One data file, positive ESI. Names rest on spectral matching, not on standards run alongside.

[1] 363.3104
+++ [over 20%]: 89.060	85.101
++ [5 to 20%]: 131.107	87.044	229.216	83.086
Composition C20H43O5+; not identified further. (p = 1.00). Retention time: 10.9 min.
Fragment ions: 229.216 C14H29O2+ | 131.107 C7H15O2+ | 87.044 C4H7O2+ | 85.101 C6H13+ | 83.086 C6H11+

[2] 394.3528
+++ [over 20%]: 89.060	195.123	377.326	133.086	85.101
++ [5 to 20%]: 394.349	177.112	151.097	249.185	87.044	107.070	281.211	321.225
Ion C21H48NO5+, likely [M+NH4]+ of C21H44O5; structure open. Class: Organooxygen compounds. (p = 0.92). Retention time: 10.9 min.
Fragment ions: 394.349 C21H48NO5+ precursor | 377.326 C21H45O5+ loss of NH3 | 195.123 C8H19O5+ | 151.097 C6H15O4+ | 107.070 C4H11O3+ | 87.044 C4H7O2+ | 85.101 C6H13+
Candidates for C21H44O5 [M+NH4]+, with the chance of each: 0.13 2-[2-[2-(2-tridecoxyethoxy)ethoxy]ethoxy]ethanol, CCCCCCCCCCCCCOCCOCCOCCOCCO | 0.06 2-[2-[2-(2-tridecan-7-yloxyethoxy)ethoxy]ethoxy]ethanol, CCCCCCC(CCCCCC)OCCOCCOCCOCCO | 0.04 CCCCCCCCCCCC(C)OCCOCCOCCOCCO (in silico) | 0.77 not listed

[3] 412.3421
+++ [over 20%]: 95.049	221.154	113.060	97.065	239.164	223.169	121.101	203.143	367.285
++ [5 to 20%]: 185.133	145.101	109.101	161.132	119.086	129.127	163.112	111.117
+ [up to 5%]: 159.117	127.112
Composition C24H46NO4+; not identified further. (p = 0.92). Retention time: 10.9 min.
Fragment ions: 367.285 C22H39O4+ loss of C2H7N | 239.164 C14H23O3+ | 223.169 C14H23O2+ | 221.154 C14H21O2+ | 203.143 C14H19O+ | 185.133 C14H17+ | 163.112 C11H15O+ | 161.132 C12H17+ | 159.117 C12H15+ | 145.101 C11H13+ | 129.127 C8H17O+ | 127.112 C8H15O+ | 121.101 C9H13+ | 119.086 C9H11+ | 113.060 C6H9O2+ | 111.117 C8H15+ | 109.101 C8H13+ | 97.065 C6H9O+ | 95.049 C6H7O+

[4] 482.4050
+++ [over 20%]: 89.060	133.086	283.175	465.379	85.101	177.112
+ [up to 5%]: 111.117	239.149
Ion C25H56NO7+, likely [M+NH4]+ of C25H52O7; structure open. Class: Organooxygen compounds. (p = 0.99). Retention time: 10.9 min.
Fragment ions: 465.379 C25H53O7+ loss of NH3 | 283.175 C12H27O7+ | 239.149 C10H23O6+ | 111.117 C8H15+ | 85.101 C6H13+
Candidates for C25H52O7 [M+NH4]+, with the chance of each: 0.30 CCCCCCCCCCCCCOCCOCCOCCOCCOCCOCCO | 0.09 CC(C)CCCCCCCCCCOCCOCCOCCOCCOCCOCCO | 0.61 not listed

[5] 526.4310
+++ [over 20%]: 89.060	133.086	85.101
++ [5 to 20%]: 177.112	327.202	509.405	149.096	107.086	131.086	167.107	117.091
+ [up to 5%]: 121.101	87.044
Ion C27H60NO8+, likely [M+NH4]+ of C27H56O8; structure open. (p = 0.94). Retention time: 10.9 min.
Fragment ions: 509.405 C27H57O8+ loss of NH3 | 327.202 C14H31O8+ | 167.107 C10H15O2+ | 149.096 C10H13O+ | 131.086 C10H11+ | 121.101 C9H13+ | 117.091 C6H13O2+ | 107.086 C8H11+ | 87.044 C4H7O2+ | 85.101 C6H13+
Candidates for C27H56O8 [M+NH4]+, with the chance of each: 0.19 CCCCCCCCCCCCCOCCOCCOCCOCCOCCOCCOCCO | 0.10 CCCCCCCCCCCC(C)OCCOCCOCCOCCOCCOCCOCCO (in silico) | 0.71 not listed

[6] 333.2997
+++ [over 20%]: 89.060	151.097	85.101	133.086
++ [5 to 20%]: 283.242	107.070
Composition C19H41O4+; not identified further. Class: Organooxygen compounds. May be an in-source fragment. (p = 1.00). Retention time: 11.0 min.
Fragment ions: 151.097 C6H15O4+ | 107.070 C4H11O3+ | 85.101 C6H13+

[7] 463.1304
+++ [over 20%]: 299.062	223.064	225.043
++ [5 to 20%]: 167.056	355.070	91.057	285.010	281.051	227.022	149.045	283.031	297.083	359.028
[M+H-2H2O]+ of C23H25F3N2O5S; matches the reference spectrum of CC1CN(c2ccc(OC(F)(F)F)cc2)CC(C)N1S(=O)(=O)c1cccc2c1CC(C(=O)O)C2. A positional isomer or stereoisomer could give the same spectrum. Retention time: 11.0 min.
Fragment ions: 355.070 C19H10F3N2O2+ | 299.062 C16H9F2N2O2+ | 91.057 C4H11S+

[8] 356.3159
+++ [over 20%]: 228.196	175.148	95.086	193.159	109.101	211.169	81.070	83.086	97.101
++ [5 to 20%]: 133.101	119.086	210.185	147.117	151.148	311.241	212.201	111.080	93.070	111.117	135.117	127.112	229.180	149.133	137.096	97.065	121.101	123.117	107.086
Composition C21H42NO3+; not identified further. (p = 0.94). Retention time: 11.1 min.
Fragment ions: 229.180 C13H25O3+ | 228.196 C13H26NO2+ | 212.201 C13H26NO+ | 211.169 C13H23O2+ | 210.185 C13H24NO+ | 193.159 C13H21O+ | 175.148 C13H19+ | 151.148 C11H19+ | 149.133 C11H17+ | 147.117 C11H15+ | 137.096 C9H13O+ | 135.117 C10H15+ | 133.101 C10H13+ | 127.112 C8H15O+ | 123.117 C9H15+ | 121.101 C9H13+ | 119.086 C9H11+ | 111.117 C8H15+ | 111.080 C7H11O+ | 109.101 C8H13+ | 107.086 C8H11+ | 97.101 C7H13+ | 97.065 C6H9O+ | 95.086 C7H11+ | 93.070 C7H9+ | 83.086 C6H11+ | 81.070 C6H9+

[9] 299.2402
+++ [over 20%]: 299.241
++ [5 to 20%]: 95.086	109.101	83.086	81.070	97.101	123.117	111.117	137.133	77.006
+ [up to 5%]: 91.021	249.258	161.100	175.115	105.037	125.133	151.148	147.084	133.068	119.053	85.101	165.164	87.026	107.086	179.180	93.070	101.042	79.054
Ion C18H35OS+, likely [M+H]+ of C18H34OS; structure open. (p = 0.91). Retention time: 11.1 min.
Fragment ions: 299.241 C18H35OS+ precursor | 249.258 C18H33+ loss of H2OS | 179.180 C13H23+ | 175.115 C9H19OS+ | 165.164 C12H21+ | 161.100 C8H17OS+ | 151.148 C11H19+ | 147.084 C7H15OS+ | 137.133 C10H17+ | 133.068 C6H13OS+ | 125.133 C9H17+ | 123.117 C9H15+ | 119.053 C5H11OS+ | 111.117 C8H15+ | 109.101 C8H13+ | 107.086 C8H11+ | 105.037 C4H9OS+ | 101.042 C5H9S+ | 97.101 C7H13+ | 95.086 C7H11+ | 93.070 C7H9+ | 91.021 C3H7OS+ | 87.026 C4H7S+ | 85.101 C6H13+ | 83.086 C6H11+ | 81.070 C6H9+ | 79.054 C6H7+ | 77.006 C2H5OS+

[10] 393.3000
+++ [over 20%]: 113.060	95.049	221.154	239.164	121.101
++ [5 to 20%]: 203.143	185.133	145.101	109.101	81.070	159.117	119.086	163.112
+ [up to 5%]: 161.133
Composition C24H41O4+; not identified further. (p = 0.95). Retention time: 11.1 min.
Fragment ions: 239.164 C14H23O3+ | 221.154 C14H21O2+ | 203.143 C14H19O+ | 185.133 C14H17+ | 163.112 C11H15O+ | 161.133 C12H17+ | 159.117 C12H15+ | 145.101 C11H13+ | 121.101 C9H13+ | 119.086 C9H11+ | 113.060 C6H9O2+ | 109.101 C8H13+ | 95.049 C6H7O+ | 81.070 C6H9+

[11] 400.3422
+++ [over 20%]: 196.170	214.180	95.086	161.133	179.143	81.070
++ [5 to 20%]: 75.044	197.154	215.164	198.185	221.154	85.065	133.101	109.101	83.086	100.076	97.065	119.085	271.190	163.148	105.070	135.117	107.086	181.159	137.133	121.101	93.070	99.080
Composition C23H46NO4+; not identified further. (p = 0.97). Retention time: 11.1 min.
Fragment ions: 271.190 C15H27O4+ | 215.164 C12H23O3+ | 214.180 C12H24NO2+ | 198.185 C12H24NO+ | 197.154 C12H21O2+ | 196.170 C12H22NO+ | 181.159 C12H21O+ | 179.143 C12H19O+ | 163.148 C12H19+ | 161.133 C12H17+ | 137.133 C10H17+ | 135.117 C10H15+ | 133.101 C10H13+ | 121.101 C9H13+ | 119.085 C9H11+ | 109.101 C8H13+ | 107.086 C8H11+ | 105.070 C8H9+ | 100.076 C5H10NO+ | 99.080 C6H11O+ | 97.065 C6H9O+ | 95.086 C7H11+ | 93.070 C7H9+ | 85.065 C5H9O+ | 83.086 C6H11+ | 81.070 C6H9+ | 75.044 C3H7O2+

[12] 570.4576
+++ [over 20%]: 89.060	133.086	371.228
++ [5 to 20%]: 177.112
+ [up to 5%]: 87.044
Ion C29H64NO9+, likely [M+NH4]+ of C29H60O9; structure open. (p = 0.96). Retention time: 11.1 min.
Fragment ions: 371.228 C16H35O9+ | 177.112 C8H17O4+ | 133.086 C6H13O3+ | 89.060 C4H9O2+ | 87.044 C4H7O2+
Candidates for C29H60O9 [M+NH4]+, with the chance of each: 0.26 CCCCCCCCCCCC(C)OCCOCCOCCOCCOCCOCCOCCOCCO | 0.14 CCCCCCCCCCCCCOCCOCCOCCOCCOCCOCCOCCOCCO | 0.04 CCCCCCCCCCC(CC)OCCOCCOCCOCCOCCOCCOCCOCCO (in silico) | 0.03 CCCCCCC(CCCCCC)OCCOCCOCCOCCOCCOCCOCCOCCO (in silico) | 0.53 not listed

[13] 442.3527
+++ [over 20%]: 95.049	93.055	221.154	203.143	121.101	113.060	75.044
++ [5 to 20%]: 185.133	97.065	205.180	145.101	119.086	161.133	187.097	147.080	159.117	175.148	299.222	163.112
Ion C25H48NO5+, likely [M+NH4]+ of C25H44O5; structure open. (p = 0.94). Retention time: 11.2 min.
Fragment ions: 299.222 C17H31O4+ | 221.154 C14H21O2+ | 205.180 C11H25O3+ | 203.143 C14H19O+ | 187.097 C9H15O4+ | 185.133 C14H17+ | 175.148 C13H19+ | 163.112 C11H15O+ | 161.133 C12H17+ | 159.117 C12H15+ | 147.080 C10H11O+ | 145.101 C11H13+ | 121.101 C9H13+ | 119.086 C9H11+ | 113.060 C6H9O2+ | 97.065 C6H9O+ | 95.049 C6H7O+ | 93.055 C3H9O3+ | 75.044 C3H7O2+

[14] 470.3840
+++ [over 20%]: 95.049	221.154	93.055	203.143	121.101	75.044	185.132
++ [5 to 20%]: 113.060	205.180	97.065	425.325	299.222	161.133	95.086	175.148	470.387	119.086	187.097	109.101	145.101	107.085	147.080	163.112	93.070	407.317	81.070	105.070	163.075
Composition C27H52NO5+; not identified further. (p = 0.91). Retention time: 11.2 min.
Fragment ions: 470.387 C27H52NO5+ precursor | 425.325 C25H45O5+ loss of C2H7N | 407.317 C25H43O4+ loss of C2H9NO | 299.222 C17H31O4+ | 221.154 C14H21O2+ | 205.180 C11H25O3+ | 203.143 C14H19O+ | 187.097 C9H15O4+ | 185.132 C14H17+ | 175.148 C13H19+ | 163.112 C11H15O+ | 163.075 C10H11O2+ | 161.133 C12H17+ | 147.080 C10H11O+ | 145.101 C11H13+ | 121.101 C9H13+ | 119.086 C9H11+ | 113.060 C6H9O2+ | 109.101 C8H13+ | 107.085 C8H11+ | 105.070 C8H9+ | 97.065 C6H9O+ | 95.086 C7H11+ | 95.049 C6H7O+ | 93.070 C7H9+ | 93.055 C3H9O3+ | 81.070 C6H9+ | 75.044 C3H7O2+

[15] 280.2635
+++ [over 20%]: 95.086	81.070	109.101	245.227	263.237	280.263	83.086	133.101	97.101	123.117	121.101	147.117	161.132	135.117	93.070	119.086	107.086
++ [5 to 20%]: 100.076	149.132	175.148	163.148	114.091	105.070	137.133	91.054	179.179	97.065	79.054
Composition C18H34NO+; not identified further. (p = 0.99). Retention time: 11.2 min.
Fragment ions: 280.263 C18H34NO+ precursor | 263.237 C18H31O+ loss of NH3 | 245.227 C18H29+ loss of H2O + NH3 | 179.179 C13H23+ | 163.148 C12H19+ | 149.132 C11H17+ | 147.117 C11H15+ | 137.133 C10H17+ | 135.117 C10H15+ | 133.101 C10H13+ | 123.117 C9H15+ | 121.101 C9H13+ | 119.086 C9H11+ | 114.091 C6H12NO+ | 109.101 C8H13+ | 107.086 C8H11+ | 105.070 C8H9+ | 100.076 C5H10NO+ | 97.101 C7H13+ | 97.065 C6H9O+ | 95.086 C7H11+ | 93.070 C7H9+ | 91.054 C7H7+ | 83.086 C6H11+ | 81.070 C6H9+ | 79.054 C6H7+

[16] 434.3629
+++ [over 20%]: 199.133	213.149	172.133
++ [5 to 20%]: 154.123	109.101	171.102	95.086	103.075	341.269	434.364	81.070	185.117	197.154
Composition C27H48NO3+; not identified further. (p = 0.98). Retention time: 11.2 min.
Fragment ions: 434.364 C27H48NO3+ precursor | 213.149 C12H21O3+ | 199.133 C11H19O3+ | 197.154 C12H21O2+ | 185.117 C10H17O3+ | 172.133 C9H18NO2+ | 171.102 C9H15O3+ | 154.123 C9H16NO+ | 109.101 C8H13+ | 103.075 C5H11O2+ | 95.086 C7H11+ | 81.070 C6H9+

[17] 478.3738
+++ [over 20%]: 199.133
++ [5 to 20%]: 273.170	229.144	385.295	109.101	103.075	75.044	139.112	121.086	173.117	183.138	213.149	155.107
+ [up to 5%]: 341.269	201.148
Ion C25H52NO7+, likely [M+NH4]+ of C25H48O7; structure open. (p = 0.93). Retention time: 11.2 min.
Fragment ions: 385.295 C22H41O5+ loss of C3H11NO2 | 229.144 C12H21O4+ | 213.149 C12H21O3+ | 201.148 C11H21O3+ | 199.133 C11H19O3+ | 183.138 C11H19O2+ | 173.117 C9H17O3+ | 155.107 C9H15O2+ | 139.112 C9H15O+ | 121.086 C5H13O3+ | 109.101 C8H13+ | 103.075 C5H11O2+ | 75.044 C3H7O2+

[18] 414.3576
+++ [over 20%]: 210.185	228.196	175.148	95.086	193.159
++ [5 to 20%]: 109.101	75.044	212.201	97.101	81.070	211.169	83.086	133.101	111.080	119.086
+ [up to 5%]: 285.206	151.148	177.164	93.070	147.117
Tentative composition C24H48NO4+. (p = 0.85). Retention time: 11.3 min.
Fragment ions: 285.206 C16H29O4+ | 228.196 C13H26NO2+ | 212.201 C13H26NO+ | 211.169 C13H23O2+ | 210.185 C13H24NO+ | 193.159 C13H21O+ | 177.164 C13H21+ | 175.148 C13H19+ | 151.148 C11H19+ | 147.117 C11H15+ | 133.101 C10H13+ | 119.086 C9H11+ | 111.080 C7H11O+ | 109.101 C8H13+ | 97.101 C7H13+ | 95.086 C7H11+ | 93.070 C7H9+ | 83.086 C6H11+ | 81.070 C6H9+ | 75.044 C3H7O2+

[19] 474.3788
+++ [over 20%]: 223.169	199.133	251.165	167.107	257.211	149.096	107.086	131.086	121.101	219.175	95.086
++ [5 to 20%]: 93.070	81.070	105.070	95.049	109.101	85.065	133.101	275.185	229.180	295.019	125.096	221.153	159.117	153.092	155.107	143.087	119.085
Tentative composition C26H52NO6+. Another ion of the same compound would help confirm this. (p = 0.88). Retention time: 11.3 min.
Fragment ions: 275.185 C14H27O5+ | 257.211 C15H29O3+ | 251.165 C15H23O3+ | 229.180 C13H25O3+ | 223.169 C14H23O2+ | 219.175 C15H23O+ | 199.133 C11H19O3+ | 167.107 C10H15O2+ | 159.117 C12H15+ | 155.107 C9H15O2+ | 153.092 C9H13O2+ | 149.096 C10H13O+ | 133.101 C10H13+ | 131.086 C10H11+ | 125.096 C8H13O+ | 121.101 C9H13+ | 119.085 C9H11+ | 109.101 C8H13+ | 107.086 C8H11+ | 105.070 C8H9+ | 95.086 C7H11+ | 95.049 C6H7O+ | 93.070 C7H9+ | 85.065 C5H9O+ | 81.070 C6H9+

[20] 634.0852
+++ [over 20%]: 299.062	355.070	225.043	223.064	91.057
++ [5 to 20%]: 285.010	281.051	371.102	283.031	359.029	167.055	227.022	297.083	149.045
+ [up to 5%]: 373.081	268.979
No annotation. Retention time: 11.3 min.

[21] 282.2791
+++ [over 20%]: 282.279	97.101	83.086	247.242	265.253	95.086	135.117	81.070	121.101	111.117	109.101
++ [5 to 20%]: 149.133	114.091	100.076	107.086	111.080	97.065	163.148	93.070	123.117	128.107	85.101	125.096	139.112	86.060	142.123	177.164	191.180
[M+H]+ of FA 18:1 amide, C18H35NO; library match, given at the level the spectrum supports. Retention time: 11.3 min.
Fragment ions: 282.279 C18H36NO+ precursor | 265.253 C18H33O+ loss of NH3 | 247.242 C18H31+ loss of H2O + NH3 | 149.133 C11H17+ | 142.123 C8H16NO+ | 139.112 C9H15O+ | 135.117 C10H15+ | 128.107 C7H14NO+ | 125.096 C8H13O+ | 123.117 C9H15+ | 121.101 C9H13+ | 114.091 C6H12NO+ | 111.117 C8H15+ | 111.080 C7H11O+ | 109.101 C8H13+ | 107.086 C8H11+ | 100.076 C5H10NO+ | 97.101 C7H13+ | 97.065 C6H9O+ | 95.086 C7H11+ | 93.070 C7H9+ | 86.060 C4H8NO+ | 85.101 C6H13+ | 83.086 C6H11+ | 81.070 C6H9+

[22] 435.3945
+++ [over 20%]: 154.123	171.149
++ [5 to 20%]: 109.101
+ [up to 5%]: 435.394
Composition C27H51N2O2+; not identified further. (p = 1.00). Retention time: 11.4 min.
Fragment ions: 435.394 C27H51N2O2+ precursor | 171.149 C9H19N2O+ | 154.123 C9H16NO+ | 109.101 C8H13+

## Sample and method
Source given for the study: environmental samples
Instrument: Q Exactive
Study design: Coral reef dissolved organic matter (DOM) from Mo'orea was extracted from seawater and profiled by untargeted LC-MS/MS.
Material: seawater DOM (PPL extract)
Method: Q Exactive LC-MS/MS, PPL extract
Setting: coral reef, Mo'orea
Data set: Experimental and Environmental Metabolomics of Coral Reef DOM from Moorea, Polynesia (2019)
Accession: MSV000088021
